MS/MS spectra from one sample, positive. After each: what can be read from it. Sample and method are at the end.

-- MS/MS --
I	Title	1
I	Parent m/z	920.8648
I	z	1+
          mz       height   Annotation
      74.097           96
     297.932           52
     647.604           65
     649.613          100  C42H81O4+
     914.680           73
Assignment: The ion is C58H114NO6+. Likely class: Glycerolipids. Confidence 0.98.

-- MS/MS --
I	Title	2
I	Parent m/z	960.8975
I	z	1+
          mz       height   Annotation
      79.968            6
      81.070            7      C6H9+
      85.101            7     C6H13+
      88.112           13
      95.086           25     C7H11+
      97.102           10     C7H13+
     101.140            6
     157.854            6
     194.044            6   C9H8NO4+
     284.717            7
     451.178            8
     526.058            7
     549.492           13
     577.519           89  C37H69O4+
     605.543           11
     633.583            7  C41H77O4+
     659.593           13
     661.617          100  C43H81O4+
     687.627           73  C45H83O4+
     715.652            9
Assignment: The ion is C61H118NO6+. Confidence 1.00.

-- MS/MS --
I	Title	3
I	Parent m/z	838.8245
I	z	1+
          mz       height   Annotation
      71.086           50     C5H11+
      74.057            8
      85.101           44     C6H13+
     537.523            9  C35H69O3+
     551.502           19
     565.557          100  C37H73O3+
Assignment: Best ion formula, uncertain: C53H108NO5+.

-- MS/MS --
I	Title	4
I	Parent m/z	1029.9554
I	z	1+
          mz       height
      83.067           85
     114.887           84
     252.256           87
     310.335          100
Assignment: The ion is C65H125N2O6+. This ion alone may not settle the call. Confidence 0.97.

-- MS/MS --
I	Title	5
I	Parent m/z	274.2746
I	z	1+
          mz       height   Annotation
      88.076            1   C4H10NO+
     104.083            1
     106.086            1  C4H12NO2+
     174.800            1
     274.274          100 C16H36NO2+ precursor
Assignment: C16H36NO2+; most likely C16H35NO2 as [M+H]+. No structure assigned. Confidence 0.93.
Chance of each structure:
Lauryldiethanolamine, CCCCCCCCCCCCN(CCO)CCO as [M+H]+, p=0.41
Palmitic acid, CCCCCCCCCCCCCCCC(=O)O as [M+NH4]+, p=0.25
something else, p=0.34

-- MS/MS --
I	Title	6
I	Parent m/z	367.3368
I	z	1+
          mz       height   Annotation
      54.915            2
      81.070            3      C6H9+
      95.086            5     C7H11+
      97.102            2     C7H13+
     129.129            2
     145.102           14    C11H13+
     159.118           13    C12H15+
     173.133            5    C13H17+
     201.166            3
     213.165            3    C16H21+
     241.196            3    C18H25+
     254.202            4
     255.212            5    C19H27+
     360.040            3
     367.336          100 C27H43+ precursor
Assignment: The ion is C27H43+. Likely class: Steroids and steroid derivatives. Confidence 0.96.
Chance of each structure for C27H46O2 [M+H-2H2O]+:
7alpha-Hydroxycholesterol, CC(C)CCCC(C)C1CCC2C3C(O)C=C4CC(O)CCC4(C)C3CCC12C, p=0.30
15alpha-Hydroxycholestene, CC(C)CCCC(C)C1CC(O)C2=C3CCC4CC(O)CCC4(C)C3CCC21C, p=0.10
CC(C)CCCC(C)C1CCC2(O)C3CC=C4CC(O)CCC4(C)C3CCC12C, p=0.06
CC(C)CCCC(C)C1(O)CCC2C3CC=C4CC(O)CCC4(C)C3CCC21C, p=0.04
something else, p=0.50

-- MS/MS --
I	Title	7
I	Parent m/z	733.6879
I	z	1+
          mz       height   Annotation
     107.086           11     C8H11+
     133.086            9
     133.102           10    C10H13+
     137.874            8
     151.870            9
     159.117           13    C12H15+
     187.149           15    C14H19+
     201.165           46    C15H21+
     213.164           39    C16H21+
     227.181           11
     255.211           14    C19H27+
     273.257           14    C20H33+
     309.190           10
     367.335          100    C27H43+
     733.687           10 C51H89O2+ precursor
Assignment: Level 4: C51H88O2 | [M+H]+.

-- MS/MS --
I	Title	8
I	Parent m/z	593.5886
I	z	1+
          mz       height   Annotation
      52.075           10
      57.034           14     C3H5O+
      57.070           77      C4H9+
      71.086          100     C5H11+
      73.015           12
      79.881           11
      85.101           80     C6H13+
      99.117           16     C7H15+
     194.199           11
     509.510           13    C37H65+
     593.582           44 C39H77O3+ precursor
Assignment: The ion is best explained as C39H77O3+.

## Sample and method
Species: Homo sapiens
Instrument: Thermo Q Exactive Orbitrap
Preparation in this study: Monophasic extraction from cell plates with butanol-methanol 1:1; reversed-phase Acquity CSH C18 (100 x 2.1 mm, 1.7 um) LC, Thermo Q Exactive Orbitrap, positive mode.
Strain: 22Rv1
Extract: butanol-methanol 1:1
Material: prostate cancer cells
Genotype: THEM6 knockout 2 (CRISPR)
Sample: condition: 22rv1_T6_KO2
Data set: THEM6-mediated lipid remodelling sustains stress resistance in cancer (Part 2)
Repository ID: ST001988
